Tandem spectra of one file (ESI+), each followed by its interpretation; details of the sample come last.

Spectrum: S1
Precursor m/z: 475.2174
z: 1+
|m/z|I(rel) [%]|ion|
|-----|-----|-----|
|147.0806|100||
|165.0913|97||
|109.1016|83|C8H13+|
|113.0602|52|C6H9O2+|
|137.0963|52|C9H13O+|
|147.0442|48|C9H7O2+|
|123.0809|37|C8H11O+|
|119.0858|28|C9H11+|
|95.0498|25|C6H7O+|
|309.1334|22|C16H21O6+|
$$$$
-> Ion formula probably C22H35O11+. Elutes at 196 s.

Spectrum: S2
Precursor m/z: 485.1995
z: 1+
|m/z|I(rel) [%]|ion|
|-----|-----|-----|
|367.1365|100|C16H24NaO8+|
|485.2001|40|precursor|
|385.1471|13|C16H26NaO9+|
|187.0579|11|C6H12NaO5+|
|221.0786|8|C10H14NaO4+|
|185.0424|3||
|141.0524|3||
$$$$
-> Likely formula C21H34O11 ([M+Na]+, ion C21H34NaO11+). Elutes at 126 s.

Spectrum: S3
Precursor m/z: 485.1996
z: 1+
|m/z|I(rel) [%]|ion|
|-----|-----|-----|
|367.1365|100|C16H24NaO8+|
|485.1999|41|precursor|
|385.1469|13|C16H26NaO9+|
|187.0578|11|C6H12NaO5+|
|221.0786|8|C10H14NaO4+|
|185.0423|3||
|141.0523|2||
$$$$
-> Likely formula C21H34O11 ([M+Na]+, ion C21H34NaO11+). Elutes at 170 s.

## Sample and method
Organism: Penstemon hirsutus
Instrument: Orbitrap Fusion
Setting: botanical garden, adult live plants
Material: leaf
Project: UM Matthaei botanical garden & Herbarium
